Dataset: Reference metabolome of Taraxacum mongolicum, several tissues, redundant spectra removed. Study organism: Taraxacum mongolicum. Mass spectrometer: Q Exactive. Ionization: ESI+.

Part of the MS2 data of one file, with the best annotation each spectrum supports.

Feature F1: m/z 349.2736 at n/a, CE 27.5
349.274 82 precursor
179.143 100 C12H19O+
135.080 3
123.081 25 C8H11O+
109.065 17 C7H9O+
95.086 6 C7H11+
93.070 3
81.071 6 C6H9+
67.055 4
57.071 4 C4H9+
Interpretation: Composition C22H37O3+; not identified further. Likely class: Fatty Acyls.

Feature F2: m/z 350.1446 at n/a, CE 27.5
327.075 21
127.039 56 C6H7O3+
105.019 34 C3H5O4+
102.092 62
97.029 20 C5H5O2+
87.008 33 C3H3O3+
86.097 30
85.029 100 C4H5O2+
81.034 24 C5H5O+
69.034 41 C4H5O+
Interpretation: Composition C14H24NO9+; not identified further.

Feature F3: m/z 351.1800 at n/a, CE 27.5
351.180 86 precursor
189.128 50 C13H17O+
163.112 94 C11H15O+
159.117 58 C12H15+
145.101 45 C11H13+
123.081 100 C8H11O+
119.086 54 C9H11+
109.065 69 C7H9O+
105.070 50 C8H9+
69.034 65 C4H5O+
Interpretation: Composition C19H27O6+; not identified further.

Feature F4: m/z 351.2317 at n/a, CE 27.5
351.231 100 precursor
145.101 43 C11H13+
133.101 39 C10H13+
121.102 58 C9H13+
119.086 50 C9H11+
107.086 44 C8H11+
105.070 48 C8H9+
95.086 44 C7H11+
93.070 36 C7H9+
67.055 34 C5H7+
Interpretation: Composition C24H31O2+; not identified further.
Candidates, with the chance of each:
Bufalin, CC12CCC(O)CC1CCC1C2CCC2(C)C(c3ccc(=O)oc3)CCC12O as [M+H-2H2O]+, p=7%
CC1=CC2=CCC3C(C(O)CC4(C)C3C3CC3C43CCC(=O)O3)C2(C)CC1 as [M+H-H2O]+, p=4%
none of these, p=89%

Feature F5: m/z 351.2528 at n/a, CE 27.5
351.253 100 precursor
259.206 93 C18H27O+ (C3H8O3 lost)
161.133 70 C12H17+
119.086 62 C9H11+
95.086 58 C7H11+
93.070 79 C7H9+
91.055 62 C7H7+
81.071 65 C6H9+
79.055 62 C6H7+
67.055 62 C5H7+
Interpretation: Composition C21H35O4+; not identified further.

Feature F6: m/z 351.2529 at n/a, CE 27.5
351.253 54 precursor
179.143 100 C12H19O+
135.117 45 C10H15+
107.086 46 C8H11+
95.086 52 C7H11+
93.070 77 C7H9+
81.071 76 C6H9+
79.055 64 C6H7+
71.086 45 C5H11+
67.055 81 C5H7+
Interpretation: Composition C21H35O4+; not identified further.

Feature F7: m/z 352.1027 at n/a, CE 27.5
190.050 9 C10H8NO3+
172.039 95 C10H6NO2+
148.039 20 C8H6NO2+
146.060 100 C9H8NO+
127.039 14 C6H7O3+
120.081 25 C8H10N+
116.050 20 C8H6N+
85.029 10 C4H5O2+
81.034 11 C5H5O+
69.034 15 C4H5O+
Interpretation: Composition C16H18NO8+; not identified further.

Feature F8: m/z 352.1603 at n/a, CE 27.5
195.102 29 C11H15O3+
145.050 29 C6H9O4+
127.039 65 C6H7O3+
109.029 25 C6H5O2+
105.019 56 C3H5O4+
97.029 41 C5H5O2+
87.008 40 C3H3O3+
85.029 100 C4H5O2+
81.034 28 C5H5O+
69.034 36 C4H5O+
Interpretation: Likely formula C14H22O9 ([M+NH4]+, ion C14H26NO9+).
Candidates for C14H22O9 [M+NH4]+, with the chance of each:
CC(C)=CCOC1OC(COC(=O)CC(=O)O)C(O)C(O)C1O (in silico), p=10%
C=CC(C)(C)OC1OC(COC(=O)CC(=O)O)C(O)C(O)C1O (in silico), p=4%
none of these, p=86%

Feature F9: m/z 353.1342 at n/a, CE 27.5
336.107 19
335.124 100 C16H19N2O6+ (H2O lost)
318.097 16
317.113 70
300.086 18 C16H14NO5+ (2 H2O + NH3 lost)
290.101 27
289.118 54 C15H17N2O4+ (CH2O2 + H2O lost)
272.092 22 C15H14NO4+ (CH7NO3 lost)
229.098 15 C13H13N2O2+
179.034 26 C9H7O4+
Interpretation: Composition C16H21N2O7+; not identified further.

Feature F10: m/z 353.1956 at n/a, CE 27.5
353.195 23 precursor
191.143 100 C13H19O+
175.148 29 C13H19+
173.133 25 C13H17+
149.133 22 C11H17+
147.117 19 C11H15+
133.101 28 C10H13+
121.101 21 C9H13+
119.086 33 C9H11+
107.086 37 C8H11+
Interpretation: Composition C19H29O6+; not identified further.

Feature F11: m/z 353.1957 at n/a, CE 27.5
353.196 67 precursor
149.133 77 C11H17+
135.117 42 C10H15+
123.117 56 C9H15+
121.101 100 C9H13+
107.086 77 C8H11+
95.086 54 C7H11+
93.070 44 C7H9+
81.071 68 C6H9+
69.034 67 C4H5O+
Interpretation: Composition C19H29O6+; not identified further.

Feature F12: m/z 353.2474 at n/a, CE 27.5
353.248 100 precursor
161.096 40 C11H13O+
135.117 33 C10H15+
133.101 33 C10H13+
119.086 44 C9H11+
107.086 39 C8H11+
105.070 36 C8H9+
95.050 50 C6H7O+
93.071 32 C7H9+
81.071 33 C6H9+
Interpretation: Composition C24H33O2+; not identified further.

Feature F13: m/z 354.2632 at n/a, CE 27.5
354.265 80 precursor
308.258 44 C19H34NO2+ (CH2O2 lost)
196.133 35 C11H18NO2+
172.133 46 C9H18NO2+
154.123 100 C9H16NO+
109.102 28 C8H13+
95.086 30 C7H11+
81.071 31 C6H9+
69.071 26 C5H9+
67.055 38 C5H7+
Interpretation: Likely formula C20H35NO4 ([M+H]+, ion C20H36NO4+).

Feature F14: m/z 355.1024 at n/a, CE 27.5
164.042 2
163.039 100 C9H7O3+
145.028 11 C9H5O2+
135.044 22 C8H7O2+
117.034 10 C8H5O+
107.049 3 C7H7O+
89.039 8 C7H5+
83.050 1 C5H7O+
79.055 1 C6H7+
Interpretation: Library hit: Chlorogenic Acid; C16H18O9; [M+H]+; O=C(C=Cc1ccc(O)c(O)c1)OC1CC(O)(C(=O)O)CC(O)C1O. The spectrum does not separate it from Cryptochlorogenic acid (O=C(C=Cc1ccc(O)c(O)c1)OC1C(O)CC(O)(C(=O)O)CC1O).

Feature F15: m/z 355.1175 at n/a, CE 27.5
277.086 44
265.086 25 C17H13O3+ (C3H6O3 lost)
203.070 62 C12H11O3+
193.050 83 C10H9O4+
181.050 48 C9H9O4+
175.075 100 C11H11O2+
160.052 45 C10H8O2+•
137.060 42 C8H9O2+
115.055 33 C9H7+
111.044 32 C6H7O2+
Interpretation: Composition C20H19O6+; not identified further.

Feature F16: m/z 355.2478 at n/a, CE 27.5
327.148 79
309.137 29
141.091 43 C8H13O2+
123.081 60 C8H11O+
97.065 45 C6H9O+
95.086 69 C7H11+
81.071 100 C6H9+
79.055 26 C6H7+
67.055 50 C5H7+
56.966 50
Interpretation: Composition C20H35O5+; not identified further.

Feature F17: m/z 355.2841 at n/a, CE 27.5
355.284 34 precursor
337.274 35 C21H37O3+ (H2O lost)
263.236 38
109.102 37 C8H13+
95.086 70 C7H11+
83.086 42 C6H11+
81.071 100 C6H9+
69.071 82 C5H9+
67.055 75 C5H7+
55.055 74 C4H7+
Interpretation: Likely formula C21H38O4 ([M+H]+, ion C21H39O4+). Likely class: Fatty Acyls.

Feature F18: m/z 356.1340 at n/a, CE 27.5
356.134 100 precursor
194.081 44 C10H12NO3+
176.071 48 C10H10NO2+
166.086 12 C9H12NO2+
160.076 10 C10H10NO+
150.055 8 C8H8NO2+
148.076 43 C9H10NO+
132.081 17 C9H10N+
117.058 14 C8H7N+•
85.029 7 C4H5O2+
Interpretation: Composition C16H22NO8+; not identified further.

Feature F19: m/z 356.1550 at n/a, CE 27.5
231.050 23
145.050 25 C6H9O4+
127.039 66 C6H7O3+
109.029 28 C6H5O2+
105.019 84 C3H5O4+
97.029 32 C5H5O2+
87.008 42 C3H3O3+
85.029 100 C4H5O2+
81.034 19 C5H5O+
69.034 36 C4H5O+
Interpretation: Likely formula C13H22O10 ([M+NH4]+, ion C13H26NO10+).

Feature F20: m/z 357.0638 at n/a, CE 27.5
357.064 97 precursor
277.107 100 C15H17O5+ (SO3 lost)
213.091 9 C14H13O2+
201.091 12 C13H13O2+
185.096 15 C13H13O+
173.096 16 C12H13O+
172.088 20 C12H12O+•
171.081 15 C12H11O+
158.073 14 C11H10O+•
145.101 11 C11H13+
Interpretation: Likely formula C15H16O8S ([M+H]+, ion C15H17O8S+).

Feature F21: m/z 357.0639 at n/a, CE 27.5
357.064 83 precursor
277.107 100 C15H17O5+ (SO3 lost)
213.091 7 C14H13O2+
201.091 12 C13H13O2+
185.096 14 C13H13O+
173.096 14 C12H13O+
172.088 21 C12H12O+•
171.080 15 C12H11O+
158.073 13 C11H10O+•
145.101 12 C11H13+
Interpretation: Likely formula C15H16O8S ([M+H]+, ion C15H17O8S+).

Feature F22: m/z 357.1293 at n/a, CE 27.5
357.129 79 precursor
339.119 100 C15H19N2O7+ (H2O lost)
310.092 51 C14H16NO7+ (CH5NO lost)
250.071 71 C12H12NO5+
222.076 45 C11H12NO4+
194.081 51 C10H12NO3+
180.066 42 C9H10NO3+
177.102 31 C10H13N2O+
152.071 44 C8H10NO2+
108.081 34 C7H10N+
Interpretation: Tentative composition C15H21N2O8+.

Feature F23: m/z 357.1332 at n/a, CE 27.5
357.136 15 precursor
339.123 14 C20H19O5+ (H2O lost)
321.112 14 C20H17O4+ (2 H2O lost)
203.070 15 C12H11O3+
175.076 13 C11H11O2+
165.055 59 C9H9O3+
151.039 14 C8H7O3+
137.060 100 C8H9O2+
122.037 13 C7H6O2+•
91.055 9 C7H7+
Interpretation: Composition C20H21O6+; not identified further.

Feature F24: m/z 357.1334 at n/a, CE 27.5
339.123 22 C20H19O5+ (H2O lost)
321.112 24 C20H17O4+ (2 H2O lost)
311.128 9 C19H19O4+ (CH2O2 lost)
277.108 16 C15H17O5+ (C5H4O lost)
203.070 26 C12H11O3+
175.076 19 C11H11O2+
165.055 100 C9H9O3+
137.060 90 C8H9O2+
122.037 17 C7H6O2+•
70.066 7
Interpretation: Composition C20H21O6+; not identified further.

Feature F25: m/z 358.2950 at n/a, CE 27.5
340.285 14 C20H38NO3+ (H2O lost)
322.274 65 C20H36NO2+ (2 H2O lost)
279.232 5 C18H31O2+ (C2H9NO2 lost)
95.086 14 C7H11+
93.070 8 C7H9+
81.070 16 C6H9+
79.055 5 C6H7+
71.086 5 C5H11+
67.055 16 C5H7+
62.061 100 C2H8NO+
Interpretation: Composition C20H40NO4+; not identified further. Likely class: Organonitrogen compounds.

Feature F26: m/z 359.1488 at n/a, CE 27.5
359.150 16 precursor
175.075 20 C11H11O2+
163.075 26 C10H11O2+
161.060 18 C10H9O2+
137.060 100 C8H9O2+
131.049 35 C9H7O+
119.049 17 C8H7O+
103.055 25 C8H7+
91.055 17 C7H7+
86.097 16
Interpretation: Formula C20H22O6 ([M+H]+), rings plus double bonds: 10. No structure assigned.

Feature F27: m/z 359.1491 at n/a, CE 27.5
175.075 27 C11H11O2+
174.104 20 C12H14O+•
163.075 27 C10H11O2+
161.060 32 C10H9O2+
159.081 24 C11H11O+
137.060 100 C8H9O2+
131.049 87 C9H7O+
103.055 50 C8H7+
91.055 27 C7H7+
72.082 18
Interpretation: Level 4: C20H22O6 | [M+H]+.

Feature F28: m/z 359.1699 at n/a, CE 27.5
197.117 100 C11H17O3+
179.107 16 C11H15O2+
167.107 14 C10H15O2+
161.096 6 C11H13O+
151.112 9 C10H15O+
133.101 21 C10H13+
121.102 7 C9H13+
107.086 37 C8H11+
105.070 8 C8H9+
85.029 11 C4H5O2+
Interpretation: Likely formula C17H26O8 ([M+H]+, ion C17H27O8+).

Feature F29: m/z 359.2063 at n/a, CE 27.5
174.104 62 C12H14O+•
161.133 58 C12H17+
159.080 81 C11H11O+
119.086 57 C9H11+
105.070 54 C8H9+
95.086 81 C7H11+
93.070 56 C7H9+
81.071 100 C6H9+
81.034 52 C5H5O+
67.055 66 C5H7+
Interpretation: Composition C18H31O7+; not identified further.

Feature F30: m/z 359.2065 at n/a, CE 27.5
161.133 20 C12H17+
127.039 25 C6H7O3+
109.029 13 C6H5O2+
97.029 100 C5H5O2+
95.086 28 C7H11+
85.029 12 C4H5O2+
81.071 25 C6H9+
81.034 15 C5H5O+
69.034 32 C4H5O+
67.055 13 C5H7+
Interpretation: Composition C18H31O7+; not identified further.

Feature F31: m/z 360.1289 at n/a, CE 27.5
243.134 11
229.119 12
181.050 39 C9H9O4+
163.039 100 C9H7O3+
145.028 12 C9H5O2+
135.044 14 C8H7O2+
116.071 11
86.097 40
72.082 40
70.066 21
Interpretation: Composition C15H22NO9+; not identified further.

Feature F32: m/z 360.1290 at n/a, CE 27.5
181.050 44 C9H9O4+
175.107 7
165.055 9 C9H9O3+
163.039 100 C9H7O3+
147.044 10 C9H7O2+
145.029 11 C9H5O2+
135.044 18 C8H7O2+
86.097 7
85.029 14 C4H5O2+
70.066 6
Interpretation: Composition C15H22NO9+; not identified further. Likely class: Organooxygen compounds.

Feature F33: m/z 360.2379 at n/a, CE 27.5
121.101 48 C9H13+
107.086 43 C8H11+
97.065 41 C6H9O+
93.070 54 C7H9+
81.071 57 C6H9+
79.055 66 C6H7+
71.050 61 C4H7O+
69.071 100 C5H9+
67.055 85 C5H7+
55.055 59 C4H7+
Interpretation: Likely formula C18H30O6 ([M+NH4]+, ion C18H34NO6+).

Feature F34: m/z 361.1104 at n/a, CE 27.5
361.110 100 precursor
317.121 37 C12H22NaO8+ (CO2 lost)
293.108 3
275.111 8 C10H20NaO7+ (C3H2O3 lost)
164.042 2
86.097 3
85.029 2 C4H5O2+
72.082 2
70.061 2
56.966 2
Interpretation: Likely formula C13H22O10 ([M+Na]+, ion C13H22NaO10+).

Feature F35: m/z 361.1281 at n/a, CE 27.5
325.107 12 C19H17O5+ (2 H2O lost)
315.122 17
297.112 44 C18H17O4+ (CH2O2 + H2O lost)
265.086 61 C17H13O3+ (C2H8O4 lost)
237.091 24 C16H13O2+
233.059 13 C16H9O2+
222.067 14 C15H10O2+•
205.065 19
137.060 100 C8H9O2+
115.054 12 C9H7+
Interpretation: Likely formula C19H20O7 ([M+H]+, ion C19H21O7+).

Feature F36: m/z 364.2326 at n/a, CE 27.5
260.100 28
185.154 68 C11H21O2+
167.143 50 C11H19O+
149.132 57 C11H17+
107.086 25 C8H11+
97.065 100 C6H9O+
95.086 41 C7H11+
93.070 27 C7H9+
81.071 25 C6H9+
79.055 19 C6H7+
Interpretation: Likely formula C17H30O7 ([M+NH4]+, ion C17H34NO7+).

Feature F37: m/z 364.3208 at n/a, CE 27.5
364.321 100 precursor
305.247 81 C20H33O2+ (C3H9N lost)
107.086 19 C8H11+
95.086 31 C7H11+
93.070 37 C7H9+
81.071 47 C6H9+
79.055 32 C6H7+
69.071 22 C5H9+
67.055 54 C5H7+
55.055 23 C4H7+
Interpretation: Likely formula C23H42NO2 ([M]+, ion C23H42NO2+). Likely class: Organonitrogen compounds.

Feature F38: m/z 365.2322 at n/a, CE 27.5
365.232 66 precursor
291.195 100 C18H27O3+ (C3H6O2 lost)
273.185 18 C18H25O2+ (C3H8O3 lost)
223.133 36 C13H19O3+
93.070 23 C7H9+
81.071 29 C6H9+
79.055 30 C6H7+
69.071 38 C5H9+
67.055 37 C5H7+
55.055 30 C4H7+
Interpretation: Composition C21H33O5+; not identified further.
